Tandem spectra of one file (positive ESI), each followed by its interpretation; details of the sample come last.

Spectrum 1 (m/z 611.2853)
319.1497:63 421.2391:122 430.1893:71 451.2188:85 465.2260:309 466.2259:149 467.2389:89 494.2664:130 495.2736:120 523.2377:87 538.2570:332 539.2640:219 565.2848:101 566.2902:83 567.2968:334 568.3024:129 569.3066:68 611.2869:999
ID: C35H39N4O6+; most likely C35H38N4O6 as [M+H]+. No structure assigned. Likely class: Tetrapyrroles and derivatives. tR 330 s.
Fragment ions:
  m/z 611.2869 precursor
  m/z 567.2968 C34H39N4O4+
  m/z 539.2640 C32H35N4O4+
  m/z 538.2570 C34H36NO5+
  m/z 494.2664 C33H36NO3+
  m/z 466.2259 C33H28N3+
  m/z 451.2188 C26H31N2O5+
  m/z 430.1893 C29H24N3O+

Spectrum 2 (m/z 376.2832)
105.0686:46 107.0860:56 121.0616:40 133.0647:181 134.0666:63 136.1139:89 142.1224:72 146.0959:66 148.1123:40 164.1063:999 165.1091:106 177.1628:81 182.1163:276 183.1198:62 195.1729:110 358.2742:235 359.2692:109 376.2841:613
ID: Composition C23H38NO3+; not identified further. tR 389 s.
Fragment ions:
  m/z 376.2841 precursor
  m/z 358.2742 C23H36NO2+
  m/z 195.1729 C13H23O+
  m/z 182.1163 C10H16NO2+
  m/z 177.1628 C13H21+
  m/z 164.1063 C10H14NO+
  m/z 148.1123 C10H14N+
  m/z 146.0959 C10H12N+
  m/z 142.1224 C8H16NO+
  m/z 133.0647 C9H9O+
  m/z 107.0860 C8H11+
  m/z 105.0686 C8H9+

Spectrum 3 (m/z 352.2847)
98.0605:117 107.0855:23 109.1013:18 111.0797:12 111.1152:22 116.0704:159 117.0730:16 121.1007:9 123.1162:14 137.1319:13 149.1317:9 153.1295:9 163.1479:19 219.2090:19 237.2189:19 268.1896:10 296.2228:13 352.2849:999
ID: Composition C21H38NO3+; not identified further. tR 404 s.
Fragment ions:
  m/z 352.2849 precursor
  m/z 268.1896 C15H26NO3+
  m/z 219.2090 C16H27+
  m/z 163.1479 C12H19+
  m/z 149.1317 C11H17+
  m/z 137.1319 C10H17+
  m/z 123.1162 C9H15+
  m/z 121.1007 C9H13+
  m/z 116.0704 C5H10NO2+
  m/z 111.0797 C7H11O+
  m/z 109.1013 C8H13+
  m/z 107.0855 C8H11+
  m/z 98.0605 C5H8NO+

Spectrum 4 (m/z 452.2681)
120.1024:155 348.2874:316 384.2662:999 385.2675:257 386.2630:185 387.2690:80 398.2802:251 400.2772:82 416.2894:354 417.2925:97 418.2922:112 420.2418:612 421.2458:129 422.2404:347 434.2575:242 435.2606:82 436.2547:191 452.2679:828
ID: C23H44Cl2NO3+; most likely C23H43Cl2NO3 as [M+H]+. No structure assigned. Likely class: Fatty Acyls. tR 424 s.
Fragment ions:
  m/z 452.2679 precursor
  m/z 434.2575 C23H42Cl2NO2+
  m/z 420.2418 C22H40Cl2NO2+
  m/z 416.2894 C23H43ClNO3+
  m/z 398.2802 C23H41ClNO2+
  m/z 384.2662 C22H39ClNO2+
  m/z 120.1024 C5H14NO2+
Chance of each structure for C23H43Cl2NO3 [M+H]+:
  COCC(CO)N(C)C(=O)CCC=CCCCCC(Cl)CCCCCCCCCl: 0.18
  other: 0.82

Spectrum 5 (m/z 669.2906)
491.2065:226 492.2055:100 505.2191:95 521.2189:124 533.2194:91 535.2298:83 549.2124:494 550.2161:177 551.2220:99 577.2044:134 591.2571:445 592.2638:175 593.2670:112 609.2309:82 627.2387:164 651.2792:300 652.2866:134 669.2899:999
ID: C37H41N4O8+; most likely C37H40N4O8 as [M+H]+. No structure assigned. tR 427 s.
Fragment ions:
  m/z 669.2899 precursor
  m/z 652.2866 C37H40N4O7+•
  m/z 651.2792 C37H39N4O7+
  m/z 609.2309 C34H33N4O7+
  m/z 592.2638 C32H38N3O8+
  m/z 591.2571 C35H35N4O5+
  m/z 551.2220 C29H33N3O8+•
  m/z 549.2124 C32H29N4O5+
  m/z 533.2194 C32H29N4O4+
  m/z 492.2055 C34H26N3O+

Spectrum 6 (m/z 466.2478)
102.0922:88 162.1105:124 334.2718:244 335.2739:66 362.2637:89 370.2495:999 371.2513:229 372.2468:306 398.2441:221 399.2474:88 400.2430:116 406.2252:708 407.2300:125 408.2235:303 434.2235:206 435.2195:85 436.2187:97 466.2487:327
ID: C23H42Cl2NO4+; most likely C23H41Cl2NO4 as [M+H]+. No structure assigned. tR 428 s.
Fragment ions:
  m/z 466.2487 precursor
  m/z 406.2252 C21H38Cl2NO2+
  m/z 398.2441 C22H37ClNO3+
  m/z 370.2495 C21H37ClNO2+
  m/z 334.2718 C21H36NO2+
Chance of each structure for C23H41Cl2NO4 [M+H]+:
  Columbamide A, COCC(COC(C)=O)N(C)C(=O)CCC=CCCCCC(Cl)CCCCCCCl: 0.30
  CCCCCCC(Cl)C(Cl)CCCCC=CCC(=O)N(C)C(COC)COC(C)=O (in silico): 0.05
  other: 0.65

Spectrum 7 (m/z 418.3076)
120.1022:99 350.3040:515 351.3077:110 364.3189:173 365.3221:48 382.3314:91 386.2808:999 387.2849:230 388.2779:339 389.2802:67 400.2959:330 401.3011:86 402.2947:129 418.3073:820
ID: C23H45ClNO3+; most likely C23H44ClNO3 as [M+H]+. No structure assigned. Likely class: Fatty Acyls. tR 458 s.
Fragment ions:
  m/z 418.3073 precursor
  m/z 400.2959 C23H43ClNO2+
  m/z 386.2808 C22H41ClNO2+
  m/z 382.3314 C23H44NO3+
  m/z 364.3189 C23H42NO2+
  m/z 350.3040 C22H40NO2+
  m/z 120.1022 C5H14NO2+
Chance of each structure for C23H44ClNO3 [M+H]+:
  Columbamide H, CCCCCCCCC(Cl)CCCCC=CCCC(=O)N(C)C(CO)COC: 0.10
  other: 0.90

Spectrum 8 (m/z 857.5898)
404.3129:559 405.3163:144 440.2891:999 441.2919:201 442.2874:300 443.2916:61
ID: C46H88Cl2N2NaO6+; most likely C23H44ClNO3 as [2M+Na]+. No structure assigned. Likely class: Fatty Acyls. Another ion of the same compound would help confirm this. tR 458 s.
Fragment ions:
  m/z 442.2874 C28H41ClNO+

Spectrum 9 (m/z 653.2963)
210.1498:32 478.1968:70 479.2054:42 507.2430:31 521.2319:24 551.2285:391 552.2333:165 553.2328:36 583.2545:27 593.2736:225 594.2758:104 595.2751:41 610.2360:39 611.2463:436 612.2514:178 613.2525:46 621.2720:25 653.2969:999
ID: C37H41N4O7+; most likely C37H40N4O7 as [M+H]+. No structure assigned. tR 460 s.
Fragment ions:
  m/z 653.2969 precursor
  m/z 621.2720 C36H37N4O6+
  m/z 611.2463 C34H35N4O7+
  m/z 593.2736 C35H37N4O5+
  m/z 583.2545 C33H35N4O6+
  m/z 551.2285 C32H31N4O5+
  m/z 507.2430 C36H31N2O+
  m/z 478.1968 C26H28N3O6+

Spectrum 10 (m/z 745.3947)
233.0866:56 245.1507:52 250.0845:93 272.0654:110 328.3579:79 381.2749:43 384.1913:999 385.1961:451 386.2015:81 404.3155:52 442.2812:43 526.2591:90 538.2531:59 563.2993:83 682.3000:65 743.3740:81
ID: Composition C48H54N2NaO4+; not identified further. Likely class: Benzene and substituted derivatives. tR 466 s.
Fragment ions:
  m/z 404.3155 C25H42NO3+
  m/z 384.1913 C24H27NNaO2+
  m/z 250.0845 C16H12NO2+
  m/z 245.1507 C14H22NaO2+

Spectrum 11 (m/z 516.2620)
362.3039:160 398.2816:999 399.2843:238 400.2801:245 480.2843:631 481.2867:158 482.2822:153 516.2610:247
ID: C25H45Cl2NNaO4+; most likely C25H45Cl2NO4 as [M+Na]+. No structure assigned. tR 481 s.
Fragment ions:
  m/z 516.2610 precursor
  m/z 480.2843 C25H44ClNNaO4+
  m/z 398.2816 C23H41ClNO2+
  m/z 362.3039 C23H40NO2+
Chance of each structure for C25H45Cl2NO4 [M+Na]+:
  Columbamide F, COCC(COC(C)=O)N(C)C(=O)CCC=CCCCCC(Cl)CCCCCCCCCl: 0.30
  other: 0.70

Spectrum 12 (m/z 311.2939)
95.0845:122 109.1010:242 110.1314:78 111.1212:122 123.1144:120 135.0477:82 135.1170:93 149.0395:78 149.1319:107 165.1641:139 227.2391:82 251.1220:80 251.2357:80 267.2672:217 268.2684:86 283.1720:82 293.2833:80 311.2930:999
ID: Composition C20H39O2+; not identified further. tR 500 s.
Fragment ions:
  m/z 311.2930 precursor
  m/z 293.2833 C20H37O+
  m/z 267.2672 C18H35O+
  m/z 251.2357 C17H31O+
  m/z 165.1641 C12H21+
  m/z 149.1319 C11H17+
  m/z 135.1170 C10H15+
  m/z 109.1010 C8H13+
  m/z 95.0845 C7H11+

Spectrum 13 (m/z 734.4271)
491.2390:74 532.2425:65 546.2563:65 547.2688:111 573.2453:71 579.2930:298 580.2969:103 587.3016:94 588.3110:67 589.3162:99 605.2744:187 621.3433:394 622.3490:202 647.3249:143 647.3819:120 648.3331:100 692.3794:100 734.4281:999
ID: Ion C42H53FN9O2+; neutral C42H52FN9O2, RDBE 21; structure open. tR 530 s.
Fragment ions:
  m/z 734.4281 precursor
  m/z 692.3794 C39H47FN9O2+
  m/z 648.3331 C37H41FN8O2+•
  m/z 647.3249 C37H40FN8O2+
  m/z 605.2744 C34H34FN8O2+
  m/z 589.3162 C35H38FN8+
  m/z 588.3110 C37H39FN5O+
  m/z 587.3016 C35H36FN8+
  m/z 579.2930 C39H36FN4+
  m/z 547.2688 C32H32FN8+
  m/z 546.2563 C35H33FN3O2+
  m/z 532.2425 C31H30N7O2+
  m/z 491.2390 C34H32FO2+

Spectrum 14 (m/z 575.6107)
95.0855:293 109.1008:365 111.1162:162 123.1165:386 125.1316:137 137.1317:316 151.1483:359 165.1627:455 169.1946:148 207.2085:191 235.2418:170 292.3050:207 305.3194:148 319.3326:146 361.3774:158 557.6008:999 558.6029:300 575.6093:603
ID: Ion formula probably C40H79O+. tR 573 s.
Fragment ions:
  m/z 575.6093 precursor
  m/z 557.6008 C40H77+
  m/z 305.3194 C22H41+
  m/z 235.2418 C17H31+
  m/z 169.1946 C12H25+
  m/z 165.1627 C12H21+
  m/z 151.1483 C11H19+
  m/z 137.1317 C10H17+
  m/z 125.1316 C9H17+
  m/z 123.1165 C9H15+
  m/z 111.1162 C8H15+
  m/z 109.1008 C8H13+
  m/z 95.0855 C7H11+

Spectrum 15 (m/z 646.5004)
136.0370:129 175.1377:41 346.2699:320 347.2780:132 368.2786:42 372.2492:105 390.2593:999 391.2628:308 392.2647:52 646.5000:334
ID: C37H69NNaO6+; most likely C37H69NO6 as [M+Na]+. No structure assigned. tR 667 s.
Fragment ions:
  m/z 646.5000 precursor
  m/z 390.2593 C21H37NNaO4+
  m/z 372.2492 C21H35NNaO3+
  m/z 368.2786 C21H38NO4+
  m/z 347.2780 C19H39O5+
  m/z 346.2699 C20H37NNaO2+
  m/z 136.0370 C5H7NNaO2+

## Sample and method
Organism or sample type: Alcyonacea (coral)
Acquired on: maXis 4G
Preparation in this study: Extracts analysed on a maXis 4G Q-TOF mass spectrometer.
Sample: method: maXis 4G, LC-MS/MS; material: coral extract
Study: SIO coral
